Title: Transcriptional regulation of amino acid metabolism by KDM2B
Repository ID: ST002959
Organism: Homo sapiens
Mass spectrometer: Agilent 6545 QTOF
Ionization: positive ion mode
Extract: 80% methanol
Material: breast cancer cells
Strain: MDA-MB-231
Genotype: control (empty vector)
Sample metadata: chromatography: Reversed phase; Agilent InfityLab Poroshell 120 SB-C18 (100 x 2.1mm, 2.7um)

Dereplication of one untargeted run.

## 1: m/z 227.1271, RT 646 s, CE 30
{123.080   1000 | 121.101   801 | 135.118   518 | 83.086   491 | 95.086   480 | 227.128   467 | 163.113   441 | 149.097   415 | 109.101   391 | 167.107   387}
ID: Ion formula C12H19O4+; adduct and structure open. May be an in-source fragment.
Peak assignments: 83.086 C6H11+; 95.086 C7H11+; 109.101 C8H13+; 121.101 C9H13+; 123.080 C8H11O+; 135.118 C10H15+ (loss of C2H4O4); 149.097 C10H13O+ (loss of C2H6O3); 163.113 C11H15O+ (loss of CH2O2 + H2O); 167.107 C10H15O2+ (loss of C2H4O2); 227.128 C12H19O4+ precursor

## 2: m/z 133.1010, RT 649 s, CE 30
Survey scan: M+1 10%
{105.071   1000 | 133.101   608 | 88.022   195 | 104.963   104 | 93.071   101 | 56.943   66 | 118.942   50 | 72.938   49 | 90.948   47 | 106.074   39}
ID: Ion formula C10H13+; adduct and structure open.
Peak assignments: 93.071 C7H9+ (loss of C3H4); 105.071 C8H9+ (loss of C2H4); 133.101 C10H13+ precursor

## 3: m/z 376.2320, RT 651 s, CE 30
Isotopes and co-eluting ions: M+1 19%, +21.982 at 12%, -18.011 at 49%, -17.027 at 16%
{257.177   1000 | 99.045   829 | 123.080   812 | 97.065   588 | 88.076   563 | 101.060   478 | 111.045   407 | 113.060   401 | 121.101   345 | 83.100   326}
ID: Ion formula C18H34NO7+; adduct and structure open.
Peak assignments: 97.065 C6H9O+; 99.045 C5H7O2+; 101.060 C5H9O2+; 113.060 C6H9O2+; 121.101 C9H13+; 123.080 C8H11O+; 257.177 C14H25O4+

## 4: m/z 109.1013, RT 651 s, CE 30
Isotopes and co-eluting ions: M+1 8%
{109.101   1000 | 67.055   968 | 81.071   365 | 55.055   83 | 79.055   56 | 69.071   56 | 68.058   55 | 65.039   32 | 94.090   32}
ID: Ion formula C8H13+; adduct and structure open.
Peak assignments: 55.055 C4H7+ (loss of C4H6); 67.055 C5H7+ (loss of C3H6); 69.071 C5H9+ (loss of C3H4); 79.055 C6H7+ (loss of C2H6); 81.071 C6H9+ (loss of C2H4); 109.101 C8H13+ precursor

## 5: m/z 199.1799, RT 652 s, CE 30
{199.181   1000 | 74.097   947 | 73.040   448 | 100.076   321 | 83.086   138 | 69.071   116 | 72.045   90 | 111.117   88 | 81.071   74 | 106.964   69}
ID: Likely formula C11H22N2O ([M+H]+, ion C11H23N2O+).
Possible structures for C11H22N2O [M+H]+ (probability): 0.10 3-cyclohexyl-1,1-diethylurea, CCN(CC)C(=O)NC1CCCCC1; 0.90 other
Peak assignments: 69.071 C5H9+; 72.045 C3H6NO+; 73.040 C2H5N2O+; 74.097 C4H12N+; 81.071 C6H9+; 83.086 C6H11+; 100.076 C5H10NO+ (loss of C6H13N); 111.117 C8H15+ (loss of C3H8N2O); 199.181 C11H23N2O+ precursor

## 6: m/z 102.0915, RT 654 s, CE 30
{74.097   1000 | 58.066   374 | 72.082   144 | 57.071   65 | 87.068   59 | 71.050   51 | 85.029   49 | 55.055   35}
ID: Ion formula C5H12NO+; adduct and structure open.
Peak assignments: 57.071 C4H9+ (loss of CH3NO); 58.066 C3H8N+ (loss of C2H4O); 71.050 C4H7O+ (loss of CH5N); 72.082 C4H10N+ (loss of CH2O); 74.097 C4H12N+ (loss of CO)

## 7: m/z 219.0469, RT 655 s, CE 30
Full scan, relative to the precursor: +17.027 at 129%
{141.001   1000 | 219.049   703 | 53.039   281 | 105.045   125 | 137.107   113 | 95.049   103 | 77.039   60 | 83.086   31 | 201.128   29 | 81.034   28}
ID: [M+H]+ of C12H10O2S: Diphenylsulfone, O=S(=O)(c1ccccc1)c1ccccc1. Likely class: Benzene and substituted derivatives.
Possible structures for C12H10O2S [M+H]+ (probability): 0.92 Diphenylsulfone, O=S(=O)(c1ccccc1)c1ccccc1; 0.08 other
Peak assignments: 53.039 C4H5+; 77.039 C6H5+ phenyl; 95.049 C6H7O+; 141.001 C6H5O2S+ from *S(=O)(=O)c1ccccc1; 219.049 C12H11O2S+ precursor

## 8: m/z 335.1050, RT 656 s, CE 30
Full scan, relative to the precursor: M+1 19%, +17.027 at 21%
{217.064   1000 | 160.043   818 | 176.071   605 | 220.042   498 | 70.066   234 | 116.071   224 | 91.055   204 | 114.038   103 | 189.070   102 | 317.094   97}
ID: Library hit: Penicillin G; C16H18N2O4S; [M+H]+; N(C(=O)Cc1ccccc1)C1C(=O)N2C1SC(C)(C)C2C(=O)O.
Peak assignments: 70.066 C4H8N+; 91.055 C7H7+ benzyl/tropylium; 114.038 C5H8NS+; 116.071 C5H10NO2+; 160.043 C6H10NO2S+; 176.071 C10H10NO2+

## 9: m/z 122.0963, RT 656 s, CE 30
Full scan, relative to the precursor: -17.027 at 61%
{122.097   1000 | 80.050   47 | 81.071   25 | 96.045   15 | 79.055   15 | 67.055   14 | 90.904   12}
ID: Ion formula C8H12N+; adduct and structure open.
Peak assignments: 67.055 C5H7+ (loss of C3H5N); 79.055 C6H7+ (loss of C2H5N); 80.050 C5H6N+ (loss of C3H6); 81.071 C6H9+ (loss of C2H3N); 122.097 C8H12N+ precursor

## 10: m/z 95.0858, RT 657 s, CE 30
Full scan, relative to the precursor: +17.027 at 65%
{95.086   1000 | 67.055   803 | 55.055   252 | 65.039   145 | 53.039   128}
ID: Ion formula C7H11+; adduct and structure open.
Peak assignments: 53.039 C4H5+ (loss of C3H6); 55.055 C4H7+ (loss of C3H4); 65.039 C5H5+ (loss of C2H6); 67.055 C5H7+ (loss of C2H4); 95.086 C7H11+ precursor

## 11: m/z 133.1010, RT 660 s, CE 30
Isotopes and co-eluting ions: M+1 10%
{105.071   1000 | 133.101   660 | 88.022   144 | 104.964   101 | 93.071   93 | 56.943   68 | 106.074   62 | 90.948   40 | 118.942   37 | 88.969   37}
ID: Ion formula C10H13+; adduct and structure open.
Peak assignments: 93.071 C7H9+ (loss of C3H4); 105.071 C8H9+ (loss of C2H4); 133.101 C10H13+ precursor

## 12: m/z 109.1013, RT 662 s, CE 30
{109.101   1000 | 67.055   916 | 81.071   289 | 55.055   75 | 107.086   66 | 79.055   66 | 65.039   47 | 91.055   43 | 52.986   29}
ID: Ion formula C8H13+; adduct and structure open.
Peak assignments: 55.055 C4H7+ (loss of C4H6); 65.039 C5H5+ (loss of C3H8); 67.055 C5H7+ (loss of C3H6); 79.055 C6H7+ (loss of C2H6); 81.071 C6H9+ (loss of C2H4); 109.101 C8H13+ precursor

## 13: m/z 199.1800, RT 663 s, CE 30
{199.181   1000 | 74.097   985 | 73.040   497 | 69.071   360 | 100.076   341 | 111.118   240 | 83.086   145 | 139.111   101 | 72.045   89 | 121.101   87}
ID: Likely formula C11H22N2O ([M+H]+, ion C11H23N2O+).
Possible structures for C11H22N2O [M+H]+ (probability): 0.10 3-cyclohexyl-1,1-diethylurea, CCN(CC)C(=O)NC1CCCCC1; 0.90 other
Peak assignments: 69.071 C5H9+; 72.045 C3H6NO+; 73.040 C2H5N2O+; 74.097 C4H12N+; 83.086 C6H11+; 100.076 C5H10NO+ (loss of C6H13N); 111.118 C8H15+ (loss of C3H8N2O); 121.101 C9H13+ (loss of C2H10N2O); 199.181 C11H23N2O+ precursor

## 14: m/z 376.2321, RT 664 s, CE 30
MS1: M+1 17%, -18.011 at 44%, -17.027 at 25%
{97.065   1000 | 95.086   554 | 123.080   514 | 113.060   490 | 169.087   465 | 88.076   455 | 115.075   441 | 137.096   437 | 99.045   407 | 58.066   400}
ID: Ion formula probably C18H34NO7+.
Peak assignments: 95.086 C7H11+; 97.065 C6H9O+; 99.045 C5H7O2+; 113.060 C6H9O2+; 115.075 C6H11O2+; 123.080 C8H11O+; 137.096 C9H13O+; 169.087 C9H13O3+

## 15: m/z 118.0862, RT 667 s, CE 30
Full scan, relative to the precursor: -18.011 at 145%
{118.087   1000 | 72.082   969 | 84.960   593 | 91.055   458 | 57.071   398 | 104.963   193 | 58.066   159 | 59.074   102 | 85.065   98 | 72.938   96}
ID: Ion formula C5H12NO2+; adduct and structure open. Likely class: Carboxylic acids and derivatives.
Peak assignments: 57.071 C4H9+ (loss of CH3NO2); 58.066 C3H8N+ (loss of C2H4O2); 72.082 C4H10N+ (loss of CH2O2); 118.087 C5H12NO2+ precursor

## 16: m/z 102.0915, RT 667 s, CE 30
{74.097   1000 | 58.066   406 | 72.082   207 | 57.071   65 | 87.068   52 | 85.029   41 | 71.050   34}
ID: Ion formula C5H12NO+; adduct and structure open.
Peak assignments: 57.071 C4H9+ (loss of CH3NO); 58.066 C3H8N+ (loss of C2H4O); 72.082 C4H10N+ (loss of CH2O); 74.097 C4H12N+ (loss of CO)

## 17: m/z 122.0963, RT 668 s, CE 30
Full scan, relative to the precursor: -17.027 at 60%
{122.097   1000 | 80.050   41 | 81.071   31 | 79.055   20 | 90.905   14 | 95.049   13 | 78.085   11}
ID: Ion formula C8H12N+; adduct and structure open.
Peak assignments: 79.055 C6H7+ (loss of C2H5N); 80.050 C5H6N+ (loss of C3H6); 81.071 C6H9+ (loss of C2H3N); 122.097 C8H12N+ precursor

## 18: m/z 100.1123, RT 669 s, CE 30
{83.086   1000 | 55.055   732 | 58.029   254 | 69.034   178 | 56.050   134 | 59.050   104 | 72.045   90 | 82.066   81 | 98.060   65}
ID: Likely formula C6H13N ([M+H]+, ion C6H14N+).
Possible structures for C6H13N [M+H]+ (probability): 0.27 Cyclohexylamine, NC1CCCCC1; 0.73 other
Peak assignments: 55.055 C4H7+ (loss of C2H7N); 56.050 C3H6N+ (loss of C3H8); 83.086 C6H11+ (loss of NH3)

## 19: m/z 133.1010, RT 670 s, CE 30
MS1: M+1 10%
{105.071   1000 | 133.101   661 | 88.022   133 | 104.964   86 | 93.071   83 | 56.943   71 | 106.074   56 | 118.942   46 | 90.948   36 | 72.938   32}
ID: Ion formula C10H13+; adduct and structure open.
Peak assignments: 93.071 C7H9+ (loss of C3H4); 105.071 C8H9+ (loss of C2H4); 133.101 C10H13+ precursor

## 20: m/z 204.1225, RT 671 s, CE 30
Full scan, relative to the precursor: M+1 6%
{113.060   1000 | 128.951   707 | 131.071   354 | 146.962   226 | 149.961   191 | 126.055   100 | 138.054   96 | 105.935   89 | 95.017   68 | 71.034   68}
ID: Likely formula C9H14O4 ([M+NH4]+, ion C9H18NO4+).
Peak assignments: 113.060 C6H9O2+ (loss of C3H9NO2); 131.071 C6H11O3+ (loss of C3H7NO)

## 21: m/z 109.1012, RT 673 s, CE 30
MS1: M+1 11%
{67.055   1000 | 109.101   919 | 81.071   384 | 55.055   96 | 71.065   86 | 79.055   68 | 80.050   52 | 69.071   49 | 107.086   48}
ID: Ion formula C8H13+; adduct and structure open.
Peak assignments: 55.055 C4H7+ (loss of C4H6); 67.055 C5H7+ (loss of C3H6); 69.071 C5H9+ (loss of C3H4); 79.055 C6H7+ (loss of C2H6); 81.071 C6H9+ (loss of C2H4); 109.101 C8H13+ precursor

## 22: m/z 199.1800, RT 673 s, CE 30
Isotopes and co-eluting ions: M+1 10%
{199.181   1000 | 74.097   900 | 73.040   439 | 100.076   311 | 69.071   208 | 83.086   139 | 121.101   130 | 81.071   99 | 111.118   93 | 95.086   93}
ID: Likely formula C11H22N2O ([M+H]+, ion C11H23N2O+).
Possible structures for C11H22N2O [M+H]+ (probability): 0.10 3-cyclohexyl-1,1-diethylurea, CCN(CC)C(=O)NC1CCCCC1; 0.90 other
Peak assignments: 69.071 C5H9+; 73.040 C2H5N2O+; 74.097 C4H12N+; 81.071 C6H9+; 83.086 C6H11+; 95.086 C7H11+; 100.076 C5H10NO+ (loss of C6H13N); 111.118 C8H15+ (loss of C3H8N2O); 121.101 C9H13+ (loss of C2H10N2O); 199.181 C11H23N2O+ precursor

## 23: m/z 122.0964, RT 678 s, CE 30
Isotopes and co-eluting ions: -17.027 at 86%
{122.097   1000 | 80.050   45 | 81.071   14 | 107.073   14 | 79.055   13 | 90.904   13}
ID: Ion formula C8H12N+; adduct and structure open. Likely class: Pyridines and derivatives.
Peak assignments: 79.055 C6H7+ (loss of C2H5N); 80.050 C5H6N+ (loss of C3H6); 81.071 C6H9+ (loss of C2H3N); 107.073 C7H9N+•; 122.097 C8H12N+ precursor

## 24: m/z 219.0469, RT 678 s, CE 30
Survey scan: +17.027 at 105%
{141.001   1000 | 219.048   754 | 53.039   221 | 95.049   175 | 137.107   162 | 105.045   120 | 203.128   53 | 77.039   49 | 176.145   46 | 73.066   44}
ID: [M+H]+ of C12H10O2S: Diphenylsulfone, O=S(=O)(c1ccccc1)c1ccccc1.
Possible structures for C12H10O2S [M+H]+ (probability): 0.91 Diphenylsulfone, O=S(=O)(c1ccccc1)c1ccccc1; 0.09 other
Peak assignments: 53.039 C4H5+; 77.039 C6H5+ phenyl; 95.049 C6H7O+; 141.001 C6H5O2S+ from *S(=O)(=O)c1ccccc1; 219.048 C12H11O2S+ precursor

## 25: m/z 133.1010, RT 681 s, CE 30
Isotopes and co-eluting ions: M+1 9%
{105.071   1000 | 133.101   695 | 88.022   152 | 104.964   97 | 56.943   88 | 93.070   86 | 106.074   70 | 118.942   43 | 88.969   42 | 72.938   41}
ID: Ion formula C10H13+; adduct and structure open.
Peak assignments: 93.070 C7H9+ (loss of C3H4); 105.071 C8H9+ (loss of C2H4); 133.101 C10H13+ precursor

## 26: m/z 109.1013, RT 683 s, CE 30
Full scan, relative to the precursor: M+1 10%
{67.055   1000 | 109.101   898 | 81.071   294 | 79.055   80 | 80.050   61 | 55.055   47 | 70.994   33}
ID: Ion formula C8H13+; adduct and structure open.
Peak assignments: 55.055 C4H7+ (loss of C4H6); 67.055 C5H7+ (loss of C3H6); 79.055 C6H7+ (loss of C2H6); 81.071 C6H9+ (loss of C2H4); 109.101 C8H13+ precursor

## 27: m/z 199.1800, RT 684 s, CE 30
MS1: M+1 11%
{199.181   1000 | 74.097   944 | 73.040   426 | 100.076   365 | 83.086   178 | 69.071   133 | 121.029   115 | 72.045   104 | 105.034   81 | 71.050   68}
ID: Likely formula C11H22N2O ([M+H]+, ion C11H23N2O+).
Possible structures for C11H22N2O [M+H]+ (probability): 0.10 3-cyclohexyl-1,1-diethylurea, CCN(CC)C(=O)NC1CCCCC1; 0.90 other
Peak assignments: 69.071 C5H9+; 71.050 C4H7O+; 72.045 C3H6NO+; 73.040 C2H5N2O+; 74.097 C4H12N+; 83.086 C6H11+; 100.076 C5H10NO+ (loss of C6H13N); 199.181 C11H23N2O+ precursor

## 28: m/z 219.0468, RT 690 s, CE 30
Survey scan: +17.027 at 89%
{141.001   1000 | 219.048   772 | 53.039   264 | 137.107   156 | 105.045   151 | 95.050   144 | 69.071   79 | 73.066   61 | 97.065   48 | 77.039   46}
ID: [M+H]+ of C12H10O2S: Diphenylsulfone, O=S(=O)(c1ccccc1)c1ccccc1. Likely class: Benzene and substituted derivatives.
Possible structures for C12H10O2S [M+H]+ (probability): 0.91 Diphenylsulfone, O=S(=O)(c1ccccc1)c1ccccc1; 0.09 other
Peak assignments: 53.039 C4H5+; 77.039 C6H5+ phenyl; 95.050 C6H7O+; 141.001 C6H5O2S+ from *S(=O)(=O)c1ccccc1; 219.048 C12H11O2S+ precursor

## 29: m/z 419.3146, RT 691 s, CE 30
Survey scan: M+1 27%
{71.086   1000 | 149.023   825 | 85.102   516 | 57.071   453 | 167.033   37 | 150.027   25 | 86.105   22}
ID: Precursor ion composition C26H43O4+; no structure assigned.
Peak assignments: 57.071 C4H9+; 71.086 C5H11+; 85.102 C6H13+; 149.023 C8H5O3+

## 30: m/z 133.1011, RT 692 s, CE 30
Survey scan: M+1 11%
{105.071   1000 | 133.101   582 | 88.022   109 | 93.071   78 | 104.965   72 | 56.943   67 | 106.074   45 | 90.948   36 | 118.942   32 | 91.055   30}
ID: Ion formula C10H13+; adduct and structure open.
Peak assignments: 93.071 C7H9+ (loss of C3H4); 105.071 C8H9+ (loss of C2H4); 133.101 C10H13+ precursor

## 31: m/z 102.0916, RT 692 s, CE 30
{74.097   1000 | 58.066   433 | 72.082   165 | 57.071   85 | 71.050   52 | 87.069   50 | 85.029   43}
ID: Ion formula C5H12NO+; adduct and structure open.
Peak assignments: 57.071 C4H9+ (loss of CH3NO); 58.066 C3H8N+ (loss of C2H4O); 71.050 C4H7O+ (loss of CH5N); 72.082 C4H10N+ (loss of CH2O); 74.097 C4H12N+ (loss of CO)

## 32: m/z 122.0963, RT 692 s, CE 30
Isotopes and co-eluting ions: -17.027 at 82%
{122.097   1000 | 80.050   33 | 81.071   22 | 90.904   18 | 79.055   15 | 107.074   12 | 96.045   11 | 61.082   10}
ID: Ion formula C8H12N+; adduct and structure open.
Peak assignments: 79.055 C6H7+ (loss of C2H5N); 80.050 C5H6N+ (loss of C3H6); 81.071 C6H9+ (loss of C2H3N); 107.074 C7H9N+•; 122.097 C8H12N+ precursor

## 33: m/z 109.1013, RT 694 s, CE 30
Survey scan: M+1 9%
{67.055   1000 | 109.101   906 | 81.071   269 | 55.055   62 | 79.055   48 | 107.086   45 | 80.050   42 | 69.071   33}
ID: Ion formula C8H13+; adduct and structure open.
Peak assignments: 55.055 C4H7+ (loss of C4H6); 67.055 C5H7+ (loss of C3H6); 79.055 C6H7+ (loss of C2H6); 81.071 C6H9+ (loss of C2H4); 109.101 C8H13+ precursor

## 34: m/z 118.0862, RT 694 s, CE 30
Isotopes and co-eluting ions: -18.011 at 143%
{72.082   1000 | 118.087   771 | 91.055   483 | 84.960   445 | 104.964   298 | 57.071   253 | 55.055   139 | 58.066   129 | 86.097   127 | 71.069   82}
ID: Ion formula C5H12NO2+; adduct and structure open. Likely class: Carboxylic acids and derivatives.
Peak assignments: 55.055 C4H7+ (loss of CH5NO2); 57.071 C4H9+ (loss of CH3NO2); 58.066 C3H8N+ (loss of C2H4O2); 72.082 C4H10N+ (loss of CH2O2); 118.087 C5H12NO2+ precursor

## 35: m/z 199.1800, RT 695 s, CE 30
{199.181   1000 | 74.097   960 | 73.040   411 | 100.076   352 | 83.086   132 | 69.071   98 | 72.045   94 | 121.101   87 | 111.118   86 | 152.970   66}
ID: Likely formula C11H22N2O ([M+H]+, ion C11H23N2O+).
Possible structures for C11H22N2O [M+H]+ (probability): 0.10 3-cyclohexyl-1,1-diethylurea, CCN(CC)C(=O)NC1CCCCC1; 0.90 other
Peak assignments: 69.071 C5H9+; 72.045 C3H6NO+; 73.040 C2H5N2O+; 74.097 C4H12N+; 83.086 C6H11+; 100.076 C5H10NO+ (loss of C6H13N); 111.118 C8H15+ (loss of C3H8N2O); 121.101 C9H13+ (loss of C2H10N2O); 199.181 C11H23N2O+ precursor

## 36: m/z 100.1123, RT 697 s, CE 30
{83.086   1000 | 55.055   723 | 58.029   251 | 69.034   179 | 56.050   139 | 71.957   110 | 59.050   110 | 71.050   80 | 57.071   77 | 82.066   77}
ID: Likely formula C6H13N ([M+H]+, ion C6H14N+).
Possible structures for C6H13N [M+H]+ (probability): 0.26 Cyclohexylamine, NC1CCCCC1; 0.74 other
Peak assignments: 55.055 C4H7+ (loss of C2H7N); 56.050 C3H6N+ (loss of C3H8); 57.071 C4H9+ (loss of C2H5N); 83.086 C6H11+ (loss of NH3)

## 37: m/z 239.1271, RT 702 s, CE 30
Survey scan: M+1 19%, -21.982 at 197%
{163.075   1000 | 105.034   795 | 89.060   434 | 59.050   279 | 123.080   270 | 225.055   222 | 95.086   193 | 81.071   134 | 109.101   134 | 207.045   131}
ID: Likely formula C13H18O4 ([M+H]+, ion C13H19O4+). Likely class: Benzene and substituted derivatives.
Peak assignments: 59.050 C3H7O+; 81.071 C6H9+; 89.060 C4H9O2+; 95.086 C7H11+; 105.034 C7H5O+; 109.101 C8H13+; 123.080 C8H11O+; 163.075 C10H11O2+ (loss of C3H8O2)

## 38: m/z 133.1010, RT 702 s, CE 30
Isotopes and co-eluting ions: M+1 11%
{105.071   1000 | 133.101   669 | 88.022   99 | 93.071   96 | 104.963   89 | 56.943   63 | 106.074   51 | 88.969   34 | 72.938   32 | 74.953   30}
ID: Ion formula C10H13+; adduct and structure open.
Peak assignments: 93.071 C7H9+ (loss of C3H4); 105.071 C8H9+ (loss of C2H4); 133.101 C10H13+ precursor
